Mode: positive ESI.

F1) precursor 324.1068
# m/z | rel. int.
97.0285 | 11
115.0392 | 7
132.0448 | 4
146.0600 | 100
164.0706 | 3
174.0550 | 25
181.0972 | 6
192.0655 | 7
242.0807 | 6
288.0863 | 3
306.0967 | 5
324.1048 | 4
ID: The ion is C15H18NO7+. It comes off at 3.0 min.
Peak formulas, by exact mass: 324.1048 C15H18NO7+ precursor; 306.0967 C15H16NO6+ (H2O lost); 242.0807 C14H12NO3+ (CH6O4 lost); 192.0655 C10H10NO3+; 174.0550 C10H8NO2+; 146.0600 C9H8NO+; 132.0448 C8H6NO+; 115.0392 C5H7O3+; 97.0285 C5H5O2+

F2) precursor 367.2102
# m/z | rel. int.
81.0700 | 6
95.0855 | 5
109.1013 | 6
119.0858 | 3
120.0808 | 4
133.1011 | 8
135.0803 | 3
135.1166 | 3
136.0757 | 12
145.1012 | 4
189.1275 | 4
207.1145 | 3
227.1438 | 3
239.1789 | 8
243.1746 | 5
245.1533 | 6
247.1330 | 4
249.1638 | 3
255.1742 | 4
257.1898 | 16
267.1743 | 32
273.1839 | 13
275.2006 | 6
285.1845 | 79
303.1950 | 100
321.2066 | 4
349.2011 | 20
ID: The ion is C20H31O6+. It comes off at 3.1 min.
Peak formulas, by exact mass: 349.2011 C20H29O5+ (H2O lost); 303.1950 C19H27O3+ (CH2O2 + H2O lost); 285.1845 C19H25O2+ (CH6O4 lost); 275.2006 C18H27O2+ (C2H4O4 lost); 273.1839 C18H25O2+ (C2H6O4 lost); 267.1743 C19H23O+; 257.1898 C18H25O+; 255.1742 C18H23O+; 247.1330 C15H19O3+; 245.1533 C16H21O2+; 243.1746 C17H23O+; 239.1789 C18H23+; 189.1275 C13H17O+; 133.1011 C10H13+; 109.1013 C8H13+; 95.0855 C7H11+; 81.0700 C6H9+

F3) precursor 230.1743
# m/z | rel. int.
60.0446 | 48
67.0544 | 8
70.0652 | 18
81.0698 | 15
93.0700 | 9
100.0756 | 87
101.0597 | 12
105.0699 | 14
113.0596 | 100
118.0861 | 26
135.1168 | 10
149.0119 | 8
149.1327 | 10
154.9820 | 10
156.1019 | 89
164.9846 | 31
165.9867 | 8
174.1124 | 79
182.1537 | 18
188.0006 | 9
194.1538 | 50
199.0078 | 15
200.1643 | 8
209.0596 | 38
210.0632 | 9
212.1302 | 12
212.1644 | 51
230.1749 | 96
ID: Best ion formula, uncertain: C12H24NO3+. It comes off at 3.1 min.
Peak formulas, by exact mass: 230.1749 C12H24NO3+ precursor; 212.1644 C12H22NO2+ (H2O lost); 200.1643 C11H22NO2+ (CH2O lost); 194.1538 C12H20NO+ (2 H2O lost); 182.1537 C11H20NO+ (CH4O2 lost); 174.1124 C8H16NO3+ (C4H8 lost); 156.1019 C8H14NO2+ (C4H10O lost); 149.1327 C11H17+ (CH7NO3 lost); 135.1168 C10H15+ (C2H9NO3 lost); 118.0861 C5H12NO2+; 113.0596 C6H9O2+; 105.0699 C8H9+; 101.0597 C5H9O2+; 100.0756 C5H10NO+; 93.0700 C7H9+; 81.0698 C6H9+; 70.0652 C4H8N+; 67.0544 C5H7+; 60.0446 C2H6NO+

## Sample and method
Species: Gorilla gorilla
Instrument: Q Exactive
Study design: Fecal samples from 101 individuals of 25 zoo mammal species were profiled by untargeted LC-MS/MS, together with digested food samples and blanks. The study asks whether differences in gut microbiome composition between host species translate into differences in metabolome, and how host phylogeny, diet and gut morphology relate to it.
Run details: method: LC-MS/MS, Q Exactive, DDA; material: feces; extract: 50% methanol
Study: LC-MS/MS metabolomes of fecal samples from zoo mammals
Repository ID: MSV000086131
